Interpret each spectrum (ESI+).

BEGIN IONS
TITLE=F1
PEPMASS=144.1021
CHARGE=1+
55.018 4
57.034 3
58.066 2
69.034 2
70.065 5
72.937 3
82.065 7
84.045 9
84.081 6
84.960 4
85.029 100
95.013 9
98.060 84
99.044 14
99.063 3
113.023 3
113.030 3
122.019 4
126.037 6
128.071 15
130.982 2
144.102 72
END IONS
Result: Assigned ions: 128.071 C6H10NO2+, 99.044 C5H7O2+, 98.060 C5H8NO+, 85.029 C4H5O2+, 84.045 C4H6NO+, 82.065 C5H8N+. Ion formula C7H14NO2+; adduct and structure open. Confidence 0.98. Retention 0.3 min.

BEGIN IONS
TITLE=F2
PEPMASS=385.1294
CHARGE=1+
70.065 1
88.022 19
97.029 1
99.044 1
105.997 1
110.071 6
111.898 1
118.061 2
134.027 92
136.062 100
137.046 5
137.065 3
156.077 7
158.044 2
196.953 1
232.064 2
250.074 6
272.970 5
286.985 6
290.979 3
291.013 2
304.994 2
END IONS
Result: C14H20N6O5S, seen as [M+H]+. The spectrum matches S-adenosylhomocysteine, n1cnc2c(ncn2C2OC(CSCCC(N)C(=O)O)C(O)C2O)c1N (MSI level 2). Class: Nucleosides, nucleotides, and analogues / 5-deoxyribonucleosides. Retention 0.3 min.

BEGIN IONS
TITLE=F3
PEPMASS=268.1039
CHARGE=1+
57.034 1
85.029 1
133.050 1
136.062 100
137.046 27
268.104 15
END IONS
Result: Peaks explained: 137.046 C5H5N4O+, 136.062 C5H6N5+. C10H14N5O4+; most likely C10H13N5O4 as [M+H]+. No structure assigned. Likely class: Purine nucleosides. Confidence 0.77. Retention 0.4 min.
Candidates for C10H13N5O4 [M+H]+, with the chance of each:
- Adenosine, Nc1ncnc2c1ncn2C1OC(CO)C(O)C1O: 38%
- 2-(hydroxymethyl)-5-(2-imino-1H-purin-9-yl)oxolane-3,4-diol, N=c1nc2c(c[nH]1)ncn2C1OC(CO)C(O)C1O: 6%
- 2-(6-aminopurin-9-yl)-5-methoxyoxolane-3,4-diol, COC1OC(n2cnc3c(N)ncnc32)C(O)C1O: 5%
- 2-(6-aminopurin-9-yl)oxane-3,4,5-triol, Nc1ncnc2c1ncn2C1OCC(O)C(O)C1O: 4%
- none of these: 47%

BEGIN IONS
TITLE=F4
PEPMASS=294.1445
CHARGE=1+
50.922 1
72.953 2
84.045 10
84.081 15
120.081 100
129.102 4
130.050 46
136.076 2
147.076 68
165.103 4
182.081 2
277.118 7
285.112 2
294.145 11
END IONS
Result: Losses: H3N (ammonia) to 277.118. Characteristic ions: 120.081 phenylalanine immonium. Phe-Gln, C14H19N3O4, [M+H]+, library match (level 2). SMILES NC(=O)CCC(NC(=O)C(N)Cc1ccccc1)C(=O)O. Compound class: Organic acids and derivatives / Carboxylic acids and derivatives. Retention 0.4 min.

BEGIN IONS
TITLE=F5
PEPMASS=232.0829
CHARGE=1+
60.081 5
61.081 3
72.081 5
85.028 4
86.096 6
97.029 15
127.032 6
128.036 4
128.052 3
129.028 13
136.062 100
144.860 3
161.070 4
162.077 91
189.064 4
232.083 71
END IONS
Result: Peaks explained: 162.077 C7H8N5+, 136.062 C5H6N5+, 97.029 C5H5O2+. Ion formula C10H10N5O2+; adduct and structure open. Likely class: Imidazopyrimidines. Confidence 0.98. Retention 0.5 min.

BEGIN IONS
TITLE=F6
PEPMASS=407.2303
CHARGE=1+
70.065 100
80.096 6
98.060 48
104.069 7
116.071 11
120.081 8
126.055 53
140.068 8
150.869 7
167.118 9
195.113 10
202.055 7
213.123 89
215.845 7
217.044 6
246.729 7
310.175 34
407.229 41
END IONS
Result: Fragment formulas: 213.123 C10H17N2O3+, 70.065 C4H8N+. C20H31N4O5+; most likely C20H30N4O5 as [M+H]+. No structure assigned. Confidence 0.95. Retention 0.5 min.
Candidates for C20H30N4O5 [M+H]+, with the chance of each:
- O=C(O)C1CCCN1C(=O)C1CCCN1C(=O)C1CCCN1C(=O)C1CCCN1 (in silico): 22%
- O=C(OC(=O)C1CCCN1C(=O)C1CCCN1)C1CCCN1C(=O)C1CCCN1: 4%
- none of these: 74%

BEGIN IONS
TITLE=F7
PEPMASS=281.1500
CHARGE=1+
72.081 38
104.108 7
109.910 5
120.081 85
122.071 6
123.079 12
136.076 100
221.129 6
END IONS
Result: C14H21N2O4+; most likely C14H20N2O4 as [M+H]+. No structure assigned. Confidence 0.96. Retention 0.6 min.
Candidates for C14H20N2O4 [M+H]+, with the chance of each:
- Val-Tyr, CC(C)C(N)C(=O)NC(Cc1ccc(O)cc1)C(=O)O: 11%
- none of these: 89%

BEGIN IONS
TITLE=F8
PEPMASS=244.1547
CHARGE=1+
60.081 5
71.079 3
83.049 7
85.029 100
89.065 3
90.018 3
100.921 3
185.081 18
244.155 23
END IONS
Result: Assigned ions: 185.081 C9H13O4+, 85.029 C4H5O2+, 83.049 C5H7O+, 60.081 C3H10N+. acylcarnitine; CAR 5:1; C12H21NO4; [M+H]+. The chain is known only by its carbons and double bonds. Retention 1.2 min.

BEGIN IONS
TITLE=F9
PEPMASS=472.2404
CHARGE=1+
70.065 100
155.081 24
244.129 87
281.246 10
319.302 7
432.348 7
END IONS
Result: Assigned ions: 244.129 C10H18N3O4+, 155.081 C7H11N2O2+, 70.065 C4H8N+. C20H34N5O8+; most likely C20H33N5O8 as [M+H]+. No structure assigned. Likely class: Polypeptides. Confidence 0.94. Retention 2.1 min.

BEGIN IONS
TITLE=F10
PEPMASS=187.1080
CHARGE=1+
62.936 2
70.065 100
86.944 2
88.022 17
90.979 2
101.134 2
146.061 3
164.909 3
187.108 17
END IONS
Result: C8H15N2O3+; most likely C8H14N2O3 as [M+H]+. No structure assigned. Likely class: Carboxylic acids and derivatives. Confidence 0.97. Retention 2.2 min.
Candidates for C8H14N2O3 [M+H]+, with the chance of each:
- H-pro-ala-oh, CC(NC(=O)C1CCCN1)C(=O)O: 24%
- none of these: 76%

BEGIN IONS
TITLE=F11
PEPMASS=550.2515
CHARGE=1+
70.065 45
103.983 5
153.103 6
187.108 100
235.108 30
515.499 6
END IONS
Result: C25H36N5O9+; most likely C25H35N5O9 as [M+H]+. No structure assigned. Likely class: Polypeptides. Confidence 0.96. Retention 2.3 min.
Candidates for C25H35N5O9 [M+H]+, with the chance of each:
- CC(NC(=O)C1CCCN1C(=O)C(NC(=O)C(Cc1ccccc1)NC(=O)C(N)CC(=O)O)C(C)O)C(=O)O (in silico): 20%
- none of these: 80%

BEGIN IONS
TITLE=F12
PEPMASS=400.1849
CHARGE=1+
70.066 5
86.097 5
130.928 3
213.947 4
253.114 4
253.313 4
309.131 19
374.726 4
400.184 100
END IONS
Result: C19H27N3NaO5+; most likely C19H27N3O5 as [M+Na]+. No structure assigned. This ion alone may not settle the call. Confidence 0.93. Retention 2.7 min.

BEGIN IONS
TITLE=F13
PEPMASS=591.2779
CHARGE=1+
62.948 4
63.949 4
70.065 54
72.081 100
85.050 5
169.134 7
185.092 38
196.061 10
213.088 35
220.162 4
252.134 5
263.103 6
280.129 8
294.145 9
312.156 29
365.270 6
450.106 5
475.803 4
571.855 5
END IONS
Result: Peaks explained: 312.156 C14H22N3O5+, 185.092 C8H13N2O3+, 72.081 C4H10N+, 70.065 C4H8N+. C27H39N6O9+; most likely C27H38N6O9 as [M+H]+. No structure assigned. Confidence 0.96. Retention 2.8 min.

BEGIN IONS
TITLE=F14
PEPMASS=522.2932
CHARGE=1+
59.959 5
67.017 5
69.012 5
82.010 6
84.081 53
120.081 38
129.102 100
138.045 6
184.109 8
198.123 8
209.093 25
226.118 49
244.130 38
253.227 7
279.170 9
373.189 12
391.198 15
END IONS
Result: Fragment formulas: 244.130 C10H18N3O4+, 226.118 C10H16N3O3+, 209.093 C10H13N2O3+, 129.102 C6H13N2O+, 120.081 C8H10N+, 84.081 C5H10N+. C25H40N5O7+; most likely C25H39N5O7 as [M+H]+. No structure assigned. Confidence 0.95. Retention 3.1 min.
Candidates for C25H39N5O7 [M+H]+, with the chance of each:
- CC(C)CC(NC(=O)C(Cc1ccccc1)NC(=O)C(CCCCN)NC(=O)C(N)CC(=O)O)C(=O)O (in silico): 5%
- CCC(C)C(NC(=O)C(Cc1ccccc1)NC(=O)C(CCCCN)NC(=O)C(N)CC(=O)O)C(=O)O (in silico): 5%
- none of these: 90%

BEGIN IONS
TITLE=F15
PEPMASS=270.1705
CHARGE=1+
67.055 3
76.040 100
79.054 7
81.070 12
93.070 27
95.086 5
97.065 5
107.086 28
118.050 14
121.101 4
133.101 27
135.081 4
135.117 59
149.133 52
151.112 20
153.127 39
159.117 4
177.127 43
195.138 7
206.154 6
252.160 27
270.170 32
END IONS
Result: Fragments: 149.133 C11H17+, 135.117 C10H15+, 76.040 C2H6NO2+. C14H24NO4+; most likely C14H23NO4 as [M+H]+. No structure assigned. Likely class: Carboxylic acids and derivatives. Confidence 0.70. Retention 3.3 min.
Candidates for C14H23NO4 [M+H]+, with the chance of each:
- CCCCCC1C(=O)CCC1CC(=O)NCC(=O)O (in silico): 12%
- none of these: 88%

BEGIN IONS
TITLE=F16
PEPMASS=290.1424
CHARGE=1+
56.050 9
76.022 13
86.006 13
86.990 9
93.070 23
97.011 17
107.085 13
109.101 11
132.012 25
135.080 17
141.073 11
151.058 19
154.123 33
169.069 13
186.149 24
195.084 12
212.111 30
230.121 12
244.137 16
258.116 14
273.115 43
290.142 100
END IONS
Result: C13H24NO4S+; most likely C13H23NO4S as [M+H]+. No structure assigned. Likely class: Carboxylic acids and derivatives. Confidence 0.99. Retention 3.4 min.
Candidates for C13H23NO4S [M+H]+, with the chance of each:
- COC(=O)CCCCCCCC1NC(C(=O)O)CS1 (in silico): 19%
- none of these: 81%

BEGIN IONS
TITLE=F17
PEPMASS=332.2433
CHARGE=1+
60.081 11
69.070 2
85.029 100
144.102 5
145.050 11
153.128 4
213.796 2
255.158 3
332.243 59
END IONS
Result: Fragments are those of a acylcarnitine. Mass fits CAR 10:0;O, C17H33NO5, as [M+H]+. Retention 3.9 min.

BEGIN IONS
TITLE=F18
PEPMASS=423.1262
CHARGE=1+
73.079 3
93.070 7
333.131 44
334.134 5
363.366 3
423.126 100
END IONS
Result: Assigned ions: 333.131 C16H22NaO6+, 93.070 C7H9+. C18H24NaO10+; most likely C18H24O10 as [M+Na]+. No structure assigned. Likely class: Carboxylic acids and derivatives. Confidence 0.97. Retention 4.7 min.

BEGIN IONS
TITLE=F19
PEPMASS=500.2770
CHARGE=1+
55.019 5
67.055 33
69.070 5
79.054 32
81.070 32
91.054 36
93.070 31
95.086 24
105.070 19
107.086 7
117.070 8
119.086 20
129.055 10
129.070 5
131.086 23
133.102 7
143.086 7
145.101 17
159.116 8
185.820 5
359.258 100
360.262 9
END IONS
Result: Lipid: LPE 20:5 (C25H42NO7P, [M+H]+). The chain is known only by its carbons and double bonds. Retention 5.6 min.

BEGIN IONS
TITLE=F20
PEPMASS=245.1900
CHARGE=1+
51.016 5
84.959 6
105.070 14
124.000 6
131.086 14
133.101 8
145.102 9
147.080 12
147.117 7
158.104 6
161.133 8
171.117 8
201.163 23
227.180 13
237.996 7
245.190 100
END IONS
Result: Ion formula C17H25O+; adduct and structure open. Confidence 1.00. Retention 5.8 min.

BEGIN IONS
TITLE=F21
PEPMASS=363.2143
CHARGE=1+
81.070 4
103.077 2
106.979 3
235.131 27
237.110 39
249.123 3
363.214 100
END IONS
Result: Peaks explained: 237.110 C11H18NaO4+, 235.131 C12H20NaO3+. C19H32NaO5+; most likely C19H32O5 as [M+Na]+. No structure assigned. Confidence 0.92. Retention 6.0 min.

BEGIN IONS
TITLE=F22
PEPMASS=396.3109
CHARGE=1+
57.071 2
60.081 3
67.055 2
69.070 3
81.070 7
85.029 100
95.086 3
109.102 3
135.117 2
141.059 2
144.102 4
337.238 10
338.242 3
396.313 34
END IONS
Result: Level 3: CAR 16:2 | C23H41NO4 | [M+H]+. Retention 6.1 min.

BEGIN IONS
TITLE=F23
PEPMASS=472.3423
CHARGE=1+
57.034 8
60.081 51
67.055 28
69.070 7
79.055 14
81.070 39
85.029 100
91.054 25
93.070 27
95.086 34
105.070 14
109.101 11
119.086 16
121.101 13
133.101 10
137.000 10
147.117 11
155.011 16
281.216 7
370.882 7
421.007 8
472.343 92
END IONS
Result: Ion formula C29H46NO4+; adduct and structure open. Likely class: Fatty Acyls. Confidence 1.00. Retention 6.4 min.

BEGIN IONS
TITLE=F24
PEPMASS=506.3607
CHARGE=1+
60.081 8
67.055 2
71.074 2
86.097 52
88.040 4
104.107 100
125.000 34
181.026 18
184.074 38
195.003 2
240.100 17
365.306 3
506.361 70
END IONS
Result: [M+H]+ of LPC O-18:2, C26H52NO6P. Confidence 0.93. Retention 6.6 min.

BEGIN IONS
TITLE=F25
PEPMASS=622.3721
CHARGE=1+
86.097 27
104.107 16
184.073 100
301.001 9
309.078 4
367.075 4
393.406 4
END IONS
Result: Assigned ions: 184.073 C5H15NO4P+, 104.107 C5H14NO+, 86.097 C5H12N+. Ion formula C30H57NO10P+; adduct and structure open. Likely class: Glycerophospholipids. Confidence 0.97. Retention 6.8 min.

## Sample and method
Organism or sample type: Mus musculus
Mass spectrometer: Q Exactive
Sample: sex: female; material: kidney; method: C18 reverse phase, positive ESI, Q Exactive; extract: methanol-water (1:1)
Dataset: ABX 3D Mouse Plates 17-21
Tags: Antibiotics, mouse models
